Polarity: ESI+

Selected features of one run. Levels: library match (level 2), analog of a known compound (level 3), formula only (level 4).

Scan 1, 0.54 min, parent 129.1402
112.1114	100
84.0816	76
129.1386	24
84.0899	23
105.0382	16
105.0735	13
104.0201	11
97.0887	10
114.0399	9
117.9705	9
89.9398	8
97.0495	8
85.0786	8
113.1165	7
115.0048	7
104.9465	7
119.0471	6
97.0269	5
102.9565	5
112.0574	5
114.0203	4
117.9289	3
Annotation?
Likely formula C7H16N2 ([M+H]+, ion C7H17N2+).
Structure candidates for C7H16N2 [M+H]+, most likely first: 1-Methylpyrrolidine-2-ethylamine, CN1CCCC1CCN 0.22 | (1-ethylpyrrolidin-2-yl)methanamine, CCN1CCCC1CN 0.04 | other 0.74
Assigned peaks: 84.0816 C5H10N+ (loss of C2H7N) | 112.1114 C7H14N+ (loss of NH3) | 129.1386 precursor

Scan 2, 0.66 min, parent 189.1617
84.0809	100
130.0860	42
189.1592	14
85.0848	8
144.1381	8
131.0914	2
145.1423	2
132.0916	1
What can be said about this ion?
Ion formula C9H21N2O2+; adduct and structure open.
Assigned peaks: 84.0809 C5H10N+ | 130.0860 C6H12NO2+ (loss of C3H9N) | 144.1381 C8H18NO+ (loss of CH3NO) | 189.1592 precursor

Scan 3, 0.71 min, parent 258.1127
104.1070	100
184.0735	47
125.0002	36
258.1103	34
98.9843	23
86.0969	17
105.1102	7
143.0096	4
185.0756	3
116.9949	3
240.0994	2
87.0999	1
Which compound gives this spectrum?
Glycero-3-phosphocholine, C8H21NO6P, [M]+, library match (level 2). SMILES C[N+](C)(C)CCOP(=O)(O)OCC(O)CO.
Assigned peaks: 86.0969 C5H12N+ | 98.9843 H4O4P+ | 104.1070 C5H14NO+ | 125.0002 C2H6O4P+ | 184.0735 C5H15NO4P+ (loss of C3H6O2) | 258.1103 precursor

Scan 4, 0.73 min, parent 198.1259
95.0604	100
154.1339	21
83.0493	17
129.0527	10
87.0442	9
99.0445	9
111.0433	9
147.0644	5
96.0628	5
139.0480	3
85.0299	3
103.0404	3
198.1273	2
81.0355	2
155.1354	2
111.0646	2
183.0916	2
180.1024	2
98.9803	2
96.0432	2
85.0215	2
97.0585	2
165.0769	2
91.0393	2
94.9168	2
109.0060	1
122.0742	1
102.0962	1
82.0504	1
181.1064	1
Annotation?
Ion formula C9H16N3O2+; adduct and structure open.
Structure candidates for C9H15N3O2 [M+H]+, most likely first: Hercynine, C[N+](C)(C)C(Cc1cnc[nH]1)C(=O)[O-] 0.32 | other 0.68
Assigned peaks: 83.0493 C5H7O+ | 87.0442 C4H7O2+ | 95.0604 C5H7N2+ | 99.0445 C5H7O2+ (loss of C4H9N3) | 111.0433 C6H7O2+ (loss of C3H9N3) | 154.1339 C8H16N3+ (loss of CO2)

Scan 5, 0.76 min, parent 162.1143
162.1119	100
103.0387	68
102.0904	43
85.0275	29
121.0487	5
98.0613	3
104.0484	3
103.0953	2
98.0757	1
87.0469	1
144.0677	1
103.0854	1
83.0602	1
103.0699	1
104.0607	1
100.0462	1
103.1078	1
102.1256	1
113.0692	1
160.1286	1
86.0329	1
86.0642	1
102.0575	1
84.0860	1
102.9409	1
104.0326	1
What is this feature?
Ion formula C7H16NO3+; adduct and structure open.
Assigned peaks: 85.0275 C4H5O2+ (loss of C3H11NO) | 98.0613 C5H8NO+ (loss of C2H8O2) | 102.0904 C5H12NO+ (loss of C2H4O2) | 103.0387 C4H7O3+ (loss of C3H9N) | 162.1119 precursor

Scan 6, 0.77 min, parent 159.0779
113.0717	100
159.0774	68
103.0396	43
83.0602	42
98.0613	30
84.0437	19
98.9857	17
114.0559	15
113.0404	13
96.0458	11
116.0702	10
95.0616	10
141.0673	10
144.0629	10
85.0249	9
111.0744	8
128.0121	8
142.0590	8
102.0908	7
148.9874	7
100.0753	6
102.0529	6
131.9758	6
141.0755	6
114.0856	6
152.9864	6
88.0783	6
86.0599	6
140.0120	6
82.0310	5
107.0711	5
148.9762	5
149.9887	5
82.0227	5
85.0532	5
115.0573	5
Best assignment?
Ion formula C6H11N2O3+; adduct and structure open. Likely class: Carboxylic acids and derivatives.
Assigned peaks: 83.0602 C4H7N2+ (loss of C2H4O3) | 84.0437 C4H6NO+ (loss of C2H5NO2) | 86.0599 C4H8NO+ (loss of C2H3NO2) | 95.0616 C5H7N2+ (loss of CH2O2 + H2O) | 96.0458 C5H6NO+ (loss of CH5NO2) | 98.0613 C5H8NO+ (loss of CH3NO2) | 100.0753 C5H10NO+ (loss of CHNO2) | 103.0396 C4H7O3+ (loss of C2H4N2) | 113.0717 C5H9N2O+ (loss of CH2O2) | 114.0559 C5H8NO2+ (loss of CH3NO) | 116.0702 C5H10NO2+ (loss of HNCO) | 141.0673 C6H9N2O2+ (loss of H2O) | 159.0774 precursor

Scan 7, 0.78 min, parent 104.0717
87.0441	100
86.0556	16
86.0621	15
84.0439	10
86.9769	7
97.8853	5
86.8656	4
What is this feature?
Ion formula C4H10NO2+; adduct and structure open.
Assigned peaks: 87.0441 C4H7O2+ (loss of NH3)

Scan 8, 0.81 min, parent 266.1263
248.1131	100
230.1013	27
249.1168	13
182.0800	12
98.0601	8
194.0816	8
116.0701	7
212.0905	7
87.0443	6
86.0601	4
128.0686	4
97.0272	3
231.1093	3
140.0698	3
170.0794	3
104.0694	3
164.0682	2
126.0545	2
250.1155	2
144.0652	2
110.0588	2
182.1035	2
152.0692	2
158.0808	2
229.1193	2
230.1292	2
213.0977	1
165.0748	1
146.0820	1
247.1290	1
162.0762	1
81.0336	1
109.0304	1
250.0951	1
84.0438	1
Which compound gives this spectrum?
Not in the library, but it fragments like a known compound (O=CC(NCC(O)C(O)CO)C(O)C(O)C(O)CO) offset by -18.0106 = -H2O. That gives C10H20NO7+. Probably water lost: an anhydro form, or an in-source dehydration ion of the same compound; the site is not known. The scaffold is a hypothesis.
Assigned peaks: 81.0336 C5H5O+ | 84.0438 C4H6NO+ | 86.0601 C4H8NO+ | 87.0443 C4H7O2+ | 97.0272 C5H5O2+ | 98.0601 C5H8NO+ | 104.0694 C4H10NO2+ | 109.0304 C6H5O2+ | 110.0588 C6H8NO+ | 116.0701 C5H10NO2+ | 126.0545 C6H8NO2+ | 140.0698 C7H10NO2+ | 144.0652 C6H10NO3+ | 146.0820 C6H12NO3+ | 152.0692 C8H10NO2+ | 158.0808 C7H12NO3+ | 170.0794 C8H12NO3+ (loss of C2H8O4) | 182.0800 C9H12NO3+ (loss of CH8O4) | 194.0816 C10H12NO3+ (loss of H8O4) | 212.0905 C10H14NO4+ (loss of 3 H2O) | 230.1013 C10H16NO5+ (loss of 2 H2O) | 248.1131 C10H18NO6+ (loss of H2O)

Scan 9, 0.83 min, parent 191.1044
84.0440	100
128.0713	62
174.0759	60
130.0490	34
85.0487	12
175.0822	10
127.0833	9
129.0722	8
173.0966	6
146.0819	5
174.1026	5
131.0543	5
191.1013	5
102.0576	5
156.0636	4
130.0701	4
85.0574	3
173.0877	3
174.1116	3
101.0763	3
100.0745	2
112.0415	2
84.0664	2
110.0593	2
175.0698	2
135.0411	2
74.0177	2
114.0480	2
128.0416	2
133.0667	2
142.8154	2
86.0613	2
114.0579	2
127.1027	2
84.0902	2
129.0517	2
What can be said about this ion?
Likely formula C7H14N2O4 ([M+H]+, ion C7H15N2O4+).
Structure candidates for C7H14N2O4 [M+H]+, most likely first: n5-(2-hydroxyethyl)-l-glutamine, NC(CCC(=O)NCCO)C(=O)O 0.41 | other 0.59
Assigned peaks: 84.0440 C4H6NO+ | 128.0713 C6H10NO2+ (loss of CH5NO2) | 130.0490 C5H8NO3+ (loss of C2H7NO) | 146.0819 C6H12NO3+ (loss of CH3NO) | 174.0759 C7H12NO4+ (loss of NH3) | 191.1013 precursor

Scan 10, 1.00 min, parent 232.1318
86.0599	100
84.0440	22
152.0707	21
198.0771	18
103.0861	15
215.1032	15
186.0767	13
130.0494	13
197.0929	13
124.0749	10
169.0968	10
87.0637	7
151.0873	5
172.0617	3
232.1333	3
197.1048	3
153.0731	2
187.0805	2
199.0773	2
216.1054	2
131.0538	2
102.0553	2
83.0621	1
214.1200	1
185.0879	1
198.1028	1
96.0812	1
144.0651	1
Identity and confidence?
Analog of gamma-Glutamylglutamine (NC(=O)CCC(NC(=O)CCC(N)C(=O)O)C(=O)O); mass difference -43.9898, -CO2. That gives C9H17N3O4 ([M+H]+). The link is tentative.
Assigned peaks: 84.0440 C4H6NO+ | 86.0599 C4H8NO+ | 102.0553 C4H8NO2+ | 103.0861 C4H11N2O+ | 124.0749 C7H10NO+ | 130.0494 C5H8NO3+ | 151.0873 C8H11N2O+ (loss of CH7NO3) | 152.0707 C8H10NO2+ (loss of CH8N2O2) | 169.0968 C8H13N2O2+ (loss of CH5NO2) | 197.0929 C9H13N2O3+ (loss of H2O + NH3) | 215.1032 C9H15N2O4+ (loss of NH3)

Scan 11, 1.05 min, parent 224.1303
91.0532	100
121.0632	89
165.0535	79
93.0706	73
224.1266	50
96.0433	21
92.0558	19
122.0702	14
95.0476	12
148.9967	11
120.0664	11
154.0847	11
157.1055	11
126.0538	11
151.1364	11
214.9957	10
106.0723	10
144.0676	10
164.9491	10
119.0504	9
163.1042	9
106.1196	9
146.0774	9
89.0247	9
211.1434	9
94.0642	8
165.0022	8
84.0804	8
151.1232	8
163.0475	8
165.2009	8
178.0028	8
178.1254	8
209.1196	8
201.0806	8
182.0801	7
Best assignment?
Ion formula C12H18NO3+; adduct and structure open.
Assigned peaks: 84.0804 C5H10N+ | 89.0247 C3H5O3+ | 91.0532 C7H7+ | 93.0706 C7H9+ | 94.0642 C6H8N+ | 95.0476 C6H7O+ | 96.0433 C5H6NO+ | 119.0504 C8H7O+ | 120.0664 C4H10NO3+ | 121.0632 C8H9O+ | 126.0538 C6H8NO2+ (loss of C6H10O) | 154.0847 C8H12NO2+ (loss of C4H6O) | 165.0535 C9H9O3+ (loss of C3H9N) | 182.0801 C9H12NO3+ (loss of C3H6) | 224.1266 precursor

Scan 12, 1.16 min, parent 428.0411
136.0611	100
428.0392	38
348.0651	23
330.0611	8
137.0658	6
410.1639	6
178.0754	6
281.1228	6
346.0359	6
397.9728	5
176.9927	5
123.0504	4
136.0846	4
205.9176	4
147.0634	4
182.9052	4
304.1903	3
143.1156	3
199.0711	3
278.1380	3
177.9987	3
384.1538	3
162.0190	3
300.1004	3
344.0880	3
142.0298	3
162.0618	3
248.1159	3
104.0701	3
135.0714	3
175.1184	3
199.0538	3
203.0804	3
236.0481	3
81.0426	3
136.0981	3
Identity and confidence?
Adenosine 3',5'-diphosphate, Nc1ncnc2c1ncn2C1OC(COP(=O)(O)O)C(OP(=O)(O)O)C1O or a close isomer (C10H15N5O10P2, [M+H]+).
Structure candidates for C10H15N5O10P2 [M+H]+, most likely first: Adenosine 5'-diphosphate, Nc1ncnc2c1ncn2C1OC(COP(=O)(O)OP(=O)(O)O)C(O)C1O 0.30 | Adenosine 3',5'-diphosphate, Nc1ncnc2c1ncn2C1OC(COP(=O)(O)O)C(OP(=O)(O)O)C1O 0.12 | adenosine-2'-5'-diphosphate, Nc1ncnc2c1ncn2C1OC(COP(=O)(O)O)C(O)C1OP(=O)(O)O 0.04 | N=c1ncn(P(=O)(O)O)c2c1ncn2C1OC(COP(=O)(O)O)C(O)C1O 0.04 | other 0.50
Assigned peaks: 330.0611 C10H13N5O6P+ (loss of H3PO4) | 428.0392 precursor

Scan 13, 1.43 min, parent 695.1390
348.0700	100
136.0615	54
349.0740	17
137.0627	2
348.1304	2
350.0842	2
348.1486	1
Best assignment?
Ion formula C20H29N10O14P2+; adduct and structure open. Likely class: Purine nucleotides.

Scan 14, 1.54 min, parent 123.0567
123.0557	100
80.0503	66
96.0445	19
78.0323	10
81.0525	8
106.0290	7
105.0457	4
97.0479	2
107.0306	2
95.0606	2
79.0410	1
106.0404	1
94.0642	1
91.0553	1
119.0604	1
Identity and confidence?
C6H6N2O, seen as [M+H]+; assigned to Nicotinamide, NC(=O)c1cccnc1. Likely class: Pyridines and derivatives.
Structure candidates for C6H6N2O [M+H]+, most likely first: Nicotinamide, NC(=O)c1cccnc1 0.90 | other 0.10
Assigned peaks: 78.0323 C5H4N+ (loss of CH3NO) | 80.0503 C5H6N+ (loss of HNCO) | 96.0445 C5H6NO+ (loss of HCN) | 105.0457 C6H5N2+ (loss of H2O) | 106.0290 C6H4NO+ (loss of NH3) | 123.0557 precursor

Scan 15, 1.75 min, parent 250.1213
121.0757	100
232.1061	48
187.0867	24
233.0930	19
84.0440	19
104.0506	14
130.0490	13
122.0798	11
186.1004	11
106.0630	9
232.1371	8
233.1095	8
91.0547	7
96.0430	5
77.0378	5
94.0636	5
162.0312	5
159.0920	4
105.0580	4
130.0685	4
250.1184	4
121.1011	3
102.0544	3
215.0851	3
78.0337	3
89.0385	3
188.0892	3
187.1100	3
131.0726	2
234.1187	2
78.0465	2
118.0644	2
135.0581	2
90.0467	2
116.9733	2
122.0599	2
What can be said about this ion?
Best ion formula, uncertain: C12H16N3O3+.
Assigned peaks: 77.0378 C6H5+ | 84.0440 C4H6NO+ | 91.0547 C7H7+ | 94.0636 C6H8N+ | 96.0430 C5H6NO+ | 104.0506 C7H6N+ | 121.0757 C7H9N2+ | 130.0490 C5H8NO3+ | 159.0920 C10H11N2+ (loss of C2H5NO3) | 187.0867 C11H11N2O+ (loss of CH5NO2) | 232.1061 C12H14N3O2+ (loss of H2O) | 233.0930 C12H13N2O3+ (loss of NH3) | 250.1184 precursor

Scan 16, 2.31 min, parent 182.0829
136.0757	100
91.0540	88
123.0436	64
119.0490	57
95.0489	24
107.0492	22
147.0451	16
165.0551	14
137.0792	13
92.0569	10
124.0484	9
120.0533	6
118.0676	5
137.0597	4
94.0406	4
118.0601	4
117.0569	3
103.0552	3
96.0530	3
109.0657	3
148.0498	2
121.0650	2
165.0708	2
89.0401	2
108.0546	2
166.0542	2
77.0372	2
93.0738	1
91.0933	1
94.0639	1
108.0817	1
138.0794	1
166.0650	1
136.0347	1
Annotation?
[M+H]+ of Tyrosine (C9H11NO3); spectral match. NC(Cc1ccc(O)cc1)C(=O)O.
Assigned peaks: 77.0372 C6H5+ phenyl | 91.0540 C7H7+ benzyl/tropylium | 95.0489 C6H7O+ (loss of C3H5NO2) | 103.0552 C8H7+ (loss of CH5NO3) | 107.0492 C7H7O+ hydroxybenzyl | 109.0657 C7H9O+ (loss of C2H3NO2) | 119.0490 C8H7O+ (loss of CH5NO2) | 121.0650 C8H9O+ (loss of CH3NO2) | 123.0436 C7H7O2+ (loss of C2H5NO) | 136.0757 C8H10NO+ tyrosine immonium | 137.0597 C8H9O2+ (loss of CH3NO) | 147.0451 C9H7O2+ (loss of H2O + NH3) | 165.0551 C9H9O3+ (loss of NH3)

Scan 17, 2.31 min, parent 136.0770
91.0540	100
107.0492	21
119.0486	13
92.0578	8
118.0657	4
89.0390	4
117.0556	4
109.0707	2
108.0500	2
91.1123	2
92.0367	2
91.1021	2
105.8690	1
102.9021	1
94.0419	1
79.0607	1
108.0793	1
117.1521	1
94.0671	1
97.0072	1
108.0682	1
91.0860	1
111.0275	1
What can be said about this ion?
Ion formula C8H10NO+; adduct and structure open. May be an in-source fragment.
Assigned peaks: 91.0540 C7H7+ (loss of CH3NO) | 107.0492 C7H7O+ (loss of CH3N) | 118.0657 C8H8N+ (loss of H2O) | 119.0486 C8H7O+ (loss of NH3)

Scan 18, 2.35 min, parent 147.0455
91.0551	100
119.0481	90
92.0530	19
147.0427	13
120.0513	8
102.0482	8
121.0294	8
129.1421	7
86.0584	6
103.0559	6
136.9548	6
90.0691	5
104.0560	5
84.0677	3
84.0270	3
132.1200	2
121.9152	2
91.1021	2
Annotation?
Ion formula C9H7O2+; adduct and structure open. May be an in-source fragment.
Assigned peaks: 91.0551 C7H7+ (loss of C2O2) | 103.0559 C8H7+ (loss of CO2) | 119.0481 C8H7O+ (loss of CO) | 121.0294 C7H5O2+ (loss of C2H2) | 147.0427 precursor
